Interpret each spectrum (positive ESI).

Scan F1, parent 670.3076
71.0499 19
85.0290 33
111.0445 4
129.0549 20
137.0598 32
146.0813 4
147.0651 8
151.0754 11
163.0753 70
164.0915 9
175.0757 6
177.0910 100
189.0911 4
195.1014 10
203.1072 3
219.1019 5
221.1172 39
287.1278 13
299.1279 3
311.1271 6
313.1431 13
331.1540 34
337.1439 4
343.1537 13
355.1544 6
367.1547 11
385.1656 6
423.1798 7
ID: Ion C32H48NO14+, likely [M+NH4]+ of C32H44O14; structure open. Class: 2-arylbenzofuran flavonoids. Observed at 4.7 min.
Annotated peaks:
m/z 385.1656 C22H25O6+
m/z 367.1547 C22H23O5+
m/z 355.1544 C21H23O5+
m/z 343.1537 C20H23O5+
m/z 331.1540 C19H23O5+
m/z 313.1431 C19H21O4+
m/z 311.1271 C19H19O4+
m/z 287.1278 C17H19O4+
m/z 221.1172 C13H17O3+
m/z 219.1019 C13H15O3+
m/z 195.1014 C11H15O3+
m/z 177.0910 C11H13O2+
m/z 175.0757 C11H11O2+
m/z 164.0915 C6H14NO4+
m/z 163.0753 C10H11O2+
m/z 151.0754 C9H11O2+
m/z 147.0651 C6H11O4+
m/z 137.0598 C8H9O2+
m/z 129.0549 C6H9O3+
m/z 111.0445 C6H7O2+
m/z 85.0290 C4H5O2+
m/z 71.0499 C4H7O+

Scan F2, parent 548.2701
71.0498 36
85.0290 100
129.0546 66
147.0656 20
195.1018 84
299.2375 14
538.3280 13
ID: Composition C25H42NO12+; not identified further. Observed at 4.7 min.
Annotated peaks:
m/z 299.2375 C21H31O+
m/z 195.1018 C11H15O3+
m/z 147.0656 C6H11O4+
m/z 129.0546 C6H9O3+
m/z 85.0290 C4H5O2+
m/z 71.0498 C4H7O+

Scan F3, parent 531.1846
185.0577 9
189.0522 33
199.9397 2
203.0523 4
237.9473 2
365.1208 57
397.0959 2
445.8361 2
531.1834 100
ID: Ion C25H32NaO11+, likely [M+Na]+ of C25H32O11; structure open. Observed at 4.8 min.
Annotated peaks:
m/z 531.1834 precursor
m/z 365.1208 C16H22NaO8+
m/z 203.0523 C6H12NaO6+
m/z 189.0522 C9H10NaO3+
m/z 185.0577 C10H10NaO2+

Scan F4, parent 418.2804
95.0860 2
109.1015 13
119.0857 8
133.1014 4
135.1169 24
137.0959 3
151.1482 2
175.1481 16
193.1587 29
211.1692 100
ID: Composition C21H40NO7+; not identified further. Observed at 4.8 min.
Annotated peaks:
m/z 211.1692 C13H23O2+
m/z 193.1587 C13H21O+
m/z 175.1481 C13H19+
m/z 135.1169 C10H15+
m/z 119.0857 C9H11+
m/z 109.1015 C8H13+

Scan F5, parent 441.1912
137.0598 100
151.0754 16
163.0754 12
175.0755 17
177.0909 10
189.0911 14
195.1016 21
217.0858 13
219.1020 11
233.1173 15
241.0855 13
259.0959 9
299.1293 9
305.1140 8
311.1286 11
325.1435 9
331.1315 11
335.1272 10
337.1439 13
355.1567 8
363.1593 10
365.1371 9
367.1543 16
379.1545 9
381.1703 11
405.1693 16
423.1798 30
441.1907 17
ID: Composition C25H29O7+; not identified further. Observed at 4.8 min.
Annotated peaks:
m/z 441.1907 precursor
m/z 423.1798 C25H27O6+ loss of H2O
m/z 405.1693 C25H25O5+ loss of 2 H2O
m/z 381.1703 C23H25O5+ loss of C2H4O2
m/z 379.1545 C23H23O5+ loss of C2H6O2
m/z 367.1543 C22H23O5+ loss of C3H6O2
m/z 363.1593 C23H23O4+ loss of C2H6O3
m/z 337.1439 C21H21O4+
m/z 335.1272 C21H19O4+
m/z 325.1435 C20H21O4+
m/z 311.1286 C19H19O4+
m/z 299.1293 C18H19O4+
m/z 259.0959 C15H15O4+
m/z 241.0855 C15H13O3+
m/z 233.1173 C14H17O3+
m/z 219.1020 C13H15O3+
m/z 217.0858 C13H13O3+
m/z 195.1016 C11H15O3+
m/z 189.0911 C12H13O2+
m/z 177.0909 C11H13O2+
m/z 175.0755 C11H11O2+
m/z 163.0754 C10H11O2+
m/z 151.0754 C9H11O2+
m/z 137.0598 C8H9O2+

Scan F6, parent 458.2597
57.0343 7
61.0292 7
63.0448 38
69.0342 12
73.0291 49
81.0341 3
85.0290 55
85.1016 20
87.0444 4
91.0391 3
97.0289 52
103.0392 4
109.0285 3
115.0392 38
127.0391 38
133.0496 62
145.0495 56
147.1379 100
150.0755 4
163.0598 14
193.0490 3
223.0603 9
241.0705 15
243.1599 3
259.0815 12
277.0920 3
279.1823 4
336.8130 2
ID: Ion C19H40NO11+, likely [M+NH4]+ of C19H36O11; structure open. Observed at 4.9 min.
Chance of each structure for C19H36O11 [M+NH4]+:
CCCCCCOCCOC1OC(COC2OCC(O)C(O)C2O)C(O)C(O)C1O (in silico) 0.10
none of these 0.90
Annotated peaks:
m/z 241.0705 C11H13O6+
m/z 223.0603 C11H11O5+
m/z 163.0598 C6H11O5+
m/z 147.1379 C8H19O2+
m/z 145.0495 C6H9O4+
m/z 133.0496 C5H9O4+
m/z 127.0391 C6H7O3+
m/z 115.0392 C5H7O3+
m/z 103.0392 C4H7O3+
m/z 97.0289 C5H5O2+
m/z 85.1016 C6H13+
m/z 85.0290 C4H5O2+
m/z 73.0291 C3H5O2+
m/z 69.0342 C4H5O+
m/z 63.0448 C2H7O2+
m/z 61.0292 C2H5O2+
m/z 57.0343 C3H5O+

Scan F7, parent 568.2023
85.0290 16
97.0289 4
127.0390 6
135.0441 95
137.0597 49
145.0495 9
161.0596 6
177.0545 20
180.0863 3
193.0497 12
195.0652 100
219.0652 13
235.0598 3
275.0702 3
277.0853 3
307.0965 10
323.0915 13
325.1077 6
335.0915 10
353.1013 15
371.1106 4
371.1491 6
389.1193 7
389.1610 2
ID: Ion C26H34NO13+, likely [M+NH4]+ of C26H30O13; structure open. Class: Lignan glycosides. Observed at 4.9 min.
Chance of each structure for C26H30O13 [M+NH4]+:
COc1cc(CC2(O)C(=O)OCC2(O)Cc2ccc3c(c2)OCO3)ccc1OC1OC(CO)C(O)C(O)C1O (in silico) 0.17
none of these 0.83
Annotated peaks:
m/z 371.1491 C21H23O6+
m/z 325.1077 C19H17O5+
m/z 307.0965 C19H15O4+
m/z 219.0652 C12H11O4+
m/z 195.0652 C10H11O4+
m/z 193.0497 C10H9O4+
m/z 177.0545 C10H9O3+
m/z 161.0596 C10H9O2+
m/z 145.0495 C6H9O4+
m/z 137.0597 C8H9O2+
m/z 135.0441 C8H7O2+
m/z 127.0390 C6H7O3+
m/z 97.0289 C5H5O2+
m/z 85.0290 C4H5O2+

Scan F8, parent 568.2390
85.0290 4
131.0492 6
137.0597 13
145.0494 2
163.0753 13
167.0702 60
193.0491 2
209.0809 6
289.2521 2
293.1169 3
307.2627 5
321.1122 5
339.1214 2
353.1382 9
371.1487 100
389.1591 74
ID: Ion C27H38NO12+, likely [M+NH4]+ of C27H34O12; structure open. Class: Lignan glycosides. Observed at 5.0 min.
Annotated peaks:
m/z 389.1591 C21H25O7+
m/z 371.1487 C21H23O6+
m/z 209.0809 C11H13O4+
m/z 167.0702 C9H11O3+
m/z 163.0753 C10H11O2+
m/z 137.0597 C8H9O2+
m/z 131.0492 C9H7O+

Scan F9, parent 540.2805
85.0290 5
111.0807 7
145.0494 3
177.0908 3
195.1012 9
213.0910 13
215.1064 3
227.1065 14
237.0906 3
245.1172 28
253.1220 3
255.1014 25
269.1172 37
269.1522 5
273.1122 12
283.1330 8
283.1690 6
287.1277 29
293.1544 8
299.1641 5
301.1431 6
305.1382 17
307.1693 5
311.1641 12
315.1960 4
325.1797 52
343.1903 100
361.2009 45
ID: Ion C27H42NO10+, likely [M+NH4]+ of C27H38O10; structure open. Observed at 5.1 min.
Annotated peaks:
m/z 361.2009 C21H29O5+
m/z 343.1903 C21H27O4+
m/z 315.1960 C20H27O3+
m/z 305.1382 C17H21O5+
m/z 301.1431 C18H21O4+
m/z 299.1641 C19H23O3+
m/z 293.1544 C20H21O2+
m/z 287.1277 C17H19O4+
m/z 283.1690 C19H23O2+
m/z 283.1330 C18H19O3+
m/z 273.1122 C16H17O4+
m/z 269.1172 C17H17O3+
m/z 255.1014 C16H15O3+
m/z 245.1172 C15H17O3+
m/z 227.1065 C15H15O2+
m/z 213.0910 C14H13O2+
m/z 195.1012 C11H15O3+
m/z 111.0807 C7H11O+
m/z 85.0290 C4H5O2+

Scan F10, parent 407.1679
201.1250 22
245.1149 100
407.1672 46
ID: Composition C19H28NaO8+; not identified further. Observed at 5.2 min.
Annotated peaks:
m/z 407.1672 precursor
m/z 245.1149 C13H18NaO3+
m/z 201.1250 C12H18NaO+

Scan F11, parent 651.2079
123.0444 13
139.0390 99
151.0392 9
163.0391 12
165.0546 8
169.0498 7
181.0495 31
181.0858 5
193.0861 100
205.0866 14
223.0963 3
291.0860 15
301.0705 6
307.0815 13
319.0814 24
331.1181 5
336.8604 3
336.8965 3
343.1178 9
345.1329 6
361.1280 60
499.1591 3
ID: Ion C34H35O13+, likely [M+H]+ of C34H34O13; structure open. Class: Flavonoids. Observed at 5.3 min.
Annotated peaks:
m/z 361.1280 C19H21O7+
m/z 345.1329 C19H21O6+
m/z 343.1178 C19H19O6+
m/z 331.1181 C18H19O6+
m/z 319.0814 C16H15O7+
m/z 307.0815 C15H15O7+
m/z 301.0705 C16H13O6+
m/z 291.0860 C15H15O6+
m/z 205.0866 C12H13O3+
m/z 193.0861 C11H13O3+
m/z 181.0858 C10H13O3+
m/z 181.0495 C9H9O4+
m/z 169.0498 C8H9O4+
m/z 165.0546 C9H9O3+
m/z 163.0391 C9H7O3+
m/z 151.0392 C8H7O3+
m/z 139.0390 C7H7O3+
m/z 123.0444 C7H7O2+

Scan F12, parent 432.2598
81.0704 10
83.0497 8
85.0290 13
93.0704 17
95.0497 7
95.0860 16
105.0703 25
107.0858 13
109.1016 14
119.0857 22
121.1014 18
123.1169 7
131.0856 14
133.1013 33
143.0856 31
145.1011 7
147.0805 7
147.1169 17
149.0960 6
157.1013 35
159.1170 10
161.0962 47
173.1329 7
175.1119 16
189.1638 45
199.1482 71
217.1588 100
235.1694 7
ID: Level 3: related to the [M+NH4]+ ion of Atractyloside A, CC(C)(OC1OC(CO)C(O)C(O)C1O)C1CCC(O)(CO)C2CC(=O)C(C)(O)C2C1, with -H2O2 (-34.0055 Da). Ion C21H38NO8+, neutral C21H34O8. The formula is firmer than the structure. Observed at 5.3 min.
Annotated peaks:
m/z 235.1694 C15H23O2+
m/z 217.1588 C15H21O+
m/z 199.1482 C15H19+
m/z 189.1638 C14H21+
m/z 173.1329 C13H17+
m/z 161.0962 C11H13O+
m/z 159.1170 C12H15+
m/z 149.0960 C10H13O+
m/z 147.1169 C11H15+
m/z 147.0805 C10H11O+
m/z 145.1011 C11H13+
m/z 143.0856 C11H11+
m/z 133.1013 C10H13+
m/z 131.0856 C10H11+
m/z 121.1014 C9H13+
m/z 119.0857 C9H11+
m/z 109.1016 C8H13+
m/z 107.0858 C8H11+
m/z 105.0703 C8H9+
m/z 95.0860 C7H11+
m/z 93.0704 C7H9+
m/z 85.0290 C4H5O2+
m/z 81.0704 C6H9+

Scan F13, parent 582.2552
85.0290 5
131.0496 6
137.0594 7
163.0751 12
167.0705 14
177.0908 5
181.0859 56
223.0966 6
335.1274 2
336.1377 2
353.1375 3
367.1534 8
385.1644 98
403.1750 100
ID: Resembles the [M+NH4]+ spectrum of Styraxlignolide f (COc1ccc(CC2C(=O)OCC2Cc2ccc(OC3OC(CO)C(O)C(O)C3O)c(OC)c2)cc1OC, m/z 552.2439); the precursor differs by +CH2O. Ion C28H40NO12+, neutral C28H36O12. The scaffold is a hypothesis. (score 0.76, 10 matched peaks). Observed at 5.3 min.
Annotated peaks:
m/z 403.1750 C22H27O7+
m/z 385.1644 C22H25O6+
m/z 181.0859 C10H13O3+
m/z 177.0908 C11H13O2+
m/z 167.0705 C9H11O3+
m/z 137.0594 C8H9O2+
m/z 85.0290 C4H5O2+

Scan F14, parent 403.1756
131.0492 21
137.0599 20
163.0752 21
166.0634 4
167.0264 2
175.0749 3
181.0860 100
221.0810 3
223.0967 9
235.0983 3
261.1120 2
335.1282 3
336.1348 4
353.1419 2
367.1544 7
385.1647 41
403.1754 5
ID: Composition C22H27O7+; not identified further. Class: Furanoid lignans. Observed at 5.4 min.
Annotated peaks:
m/z 403.1754 precursor
m/z 385.1647 C22H25O6+ loss of H2O
m/z 367.1544 C22H23O5+ loss of 2 H2O
m/z 223.0967 C12H15O4+
m/z 181.0860 C10H13O3+
m/z 163.0752 C10H11O2+
m/z 137.0599 C8H9O2+
m/z 131.0492 C9H7O+

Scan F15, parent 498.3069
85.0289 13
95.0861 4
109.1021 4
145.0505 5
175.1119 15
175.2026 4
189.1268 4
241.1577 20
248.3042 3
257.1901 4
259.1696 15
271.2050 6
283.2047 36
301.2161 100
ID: Ion C26H44NO8+, likely [M+NH4]+ of C26H40O8; structure open. Observed at 5.4 min.
Annotated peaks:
m/z 301.2161 C20H29O2+
m/z 271.2050 C19H27O+
m/z 259.1696 C17H23O2+
m/z 189.1268 C13H17O+
m/z 175.1119 C12H15O+
m/z 145.0505 C6H9O4+
m/z 85.0289 C4H5O2+

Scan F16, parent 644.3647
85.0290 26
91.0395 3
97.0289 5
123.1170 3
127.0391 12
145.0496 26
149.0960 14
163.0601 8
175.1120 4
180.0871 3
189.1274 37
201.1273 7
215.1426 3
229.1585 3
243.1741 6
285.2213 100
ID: Ion C32H54NO12+, likely [M+NH4]+ of C32H50O12; structure open. Class: Prenol lipids. Observed at 5.6 min.
Chance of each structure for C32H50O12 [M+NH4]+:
CC(C)c1cc2c(cc1OC1OC(CO)C(O)C(O)C1OC1OC(CO)C(O)C(O)C1O)C1(C)CCC(O)C(C)(C)C1CC2 0.11
none of these 0.89
Annotated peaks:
m/z 285.2213 C20H29O+
m/z 243.1741 C17H23O+
m/z 201.1273 C14H17O+
m/z 189.1274 C13H17O+
m/z 175.1120 C12H15O+
m/z 163.0601 C6H11O5+
m/z 149.0960 C10H13O+
m/z 145.0496 C6H9O4+
m/z 127.0391 C6H7O3+
m/z 97.0289 C5H5O2+
m/z 85.0290 C4H5O2+

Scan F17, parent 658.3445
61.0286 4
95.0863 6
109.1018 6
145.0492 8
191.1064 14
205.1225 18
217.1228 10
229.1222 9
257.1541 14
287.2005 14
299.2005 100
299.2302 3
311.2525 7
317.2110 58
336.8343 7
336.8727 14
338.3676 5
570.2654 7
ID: Ion C32H52NO13+, likely [M+NH4]+ of C32H48O13; structure open. Observed at 5.6 min.
Annotated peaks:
m/z 317.2110 C20H29O3+
m/z 299.2005 C20H27O2+
m/z 287.2005 C19H27O2+
m/z 257.1541 C17H21O2+
m/z 229.1222 C15H17O2+
m/z 217.1228 C14H17O2+
m/z 205.1225 C13H17O2+
m/z 191.1064 C12H15O2+
m/z 145.0492 C6H9O4+
m/z 109.1018 C8H13+
m/z 95.0863 C7H11+
m/z 61.0286 C2H5O2+

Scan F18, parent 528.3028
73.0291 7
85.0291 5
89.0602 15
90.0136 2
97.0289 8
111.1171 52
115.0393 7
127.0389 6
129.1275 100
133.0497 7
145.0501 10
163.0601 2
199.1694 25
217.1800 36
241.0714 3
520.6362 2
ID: Ion C23H46NO12+, likely [M+NH4]+ of C23H42O12; structure open. Class: Fatty Acyls. Observed at 5.6 min.
Annotated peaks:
m/z 217.1800 C12H25O3+
m/z 199.1694 C12H23O2+
m/z 145.0501 C6H9O4+
m/z 133.0497 C5H9O4+
m/z 129.1275 C8H17O+
m/z 127.0389 C6H7O3+
m/z 115.0393 C5H7O3+
m/z 111.1171 C8H15+
m/z 97.0289 C5H5O2+
m/z 89.0602 C4H9O2+
m/z 85.0291 C4H5O2+
m/z 73.0291 C3H5O2+

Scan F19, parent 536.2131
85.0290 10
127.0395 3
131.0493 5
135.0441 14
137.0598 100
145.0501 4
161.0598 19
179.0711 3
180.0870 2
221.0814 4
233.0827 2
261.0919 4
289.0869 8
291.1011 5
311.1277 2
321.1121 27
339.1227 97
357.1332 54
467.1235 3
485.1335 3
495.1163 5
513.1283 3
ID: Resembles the [M+NH4]+ spectrum of Styraxlignolide f (COc1ccc(CC2C(=O)OCC2Cc2ccc(OC3OC(CO)C(O)C(O)C3O)c(OC)c2)cc1OC, m/z 552.2439); the precursor differs by -CH4. Likely C26H30O11, observed as [M+NH4]+. The scaffold is a hypothesis. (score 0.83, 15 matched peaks). Observed at 5.6 min.
Annotated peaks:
m/z 357.1332 C20H21O6+
m/z 339.1227 C20H19O5+
m/z 289.0869 C19H13O3+
m/z 261.0919 C18H13O2+
m/z 221.0814 C12H13O4+
m/z 180.0870 C6H14NO5+
m/z 179.0711 C10H11O3+
m/z 161.0598 C10H9O2+
m/z 137.0598 C8H9O2+
m/z 135.0441 C8H7O2+
m/z 131.0493 C9H7O+
m/z 85.0290 C4H5O2+

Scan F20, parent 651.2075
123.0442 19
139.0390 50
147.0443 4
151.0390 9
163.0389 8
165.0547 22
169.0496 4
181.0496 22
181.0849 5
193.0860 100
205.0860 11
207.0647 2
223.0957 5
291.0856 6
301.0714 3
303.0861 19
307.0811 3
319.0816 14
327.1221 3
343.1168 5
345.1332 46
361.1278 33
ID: Ion C34H35O13+, likely [M+H]+ of C34H34O13; structure open. Observed at 5.7 min.
Annotated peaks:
m/z 361.1278 C19H21O7+
m/z 345.1332 C19H21O6+
m/z 343.1168 C19H19O6+
m/z 319.0816 C16H15O7+
m/z 303.0861 C16H15O6+
m/z 291.0856 C15H15O6+
m/z 205.0860 C12H13O3+
m/z 193.0860 C11H13O3+
m/z 181.0496 C9H9O4+
m/z 165.0547 C9H9O3+
m/z 163.0389 C9H7O3+
m/z 151.0390 C8H7O3+
m/z 147.0443 C9H7O2+
m/z 139.0390 C7H7O3+
m/z 123.0442 C7H7O2+

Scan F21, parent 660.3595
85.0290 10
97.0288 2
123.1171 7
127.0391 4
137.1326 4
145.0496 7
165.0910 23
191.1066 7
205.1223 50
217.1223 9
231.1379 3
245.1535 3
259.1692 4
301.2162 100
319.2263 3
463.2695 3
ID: Ion C32H54NO13+, likely [M+NH4]+ of C32H50O13; structure open. Observed at 5.7 min.
Annotated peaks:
m/z 301.2162 C20H29O2+
m/z 217.1223 C14H17O2+
m/z 205.1223 C13H17O2+
m/z 191.1066 C12H15O2+
m/z 165.0910 C10H13O2+
m/z 145.0496 C6H9O4+
m/z 127.0391 C6H7O3+
m/z 123.1171 C9H15+
m/z 85.0290 C4H5O2+

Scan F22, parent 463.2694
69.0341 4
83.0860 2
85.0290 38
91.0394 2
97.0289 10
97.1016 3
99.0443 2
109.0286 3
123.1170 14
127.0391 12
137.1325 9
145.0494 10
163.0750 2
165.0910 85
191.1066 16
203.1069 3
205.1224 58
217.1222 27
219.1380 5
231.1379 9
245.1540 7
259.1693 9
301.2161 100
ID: Composition C26H39O7+; not identified further. Class: Prenol lipids. Observed at 5.7 min.
Annotated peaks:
m/z 301.2161 C20H29O2+
m/z 259.1693 C17H23O2+
m/z 245.1540 C16H21O2+
m/z 231.1379 C15H19O2+
m/z 219.1380 C14H19O2+
m/z 217.1222 C14H17O2+
m/z 205.1224 C13H17O2+
m/z 191.1066 C12H15O2+
m/z 165.0910 C10H13O2+
m/z 145.0494 C6H9O4+
m/z 137.1325 C10H17+
m/z 127.0391 C6H7O3+
m/z 123.1170 C9H15+
m/z 97.0289 C5H5O2+
m/z 85.0290 C4H5O2+

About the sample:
Sample origin: Sequoiadendron giganteum
Instrument: Orbitrap Fusion
Sample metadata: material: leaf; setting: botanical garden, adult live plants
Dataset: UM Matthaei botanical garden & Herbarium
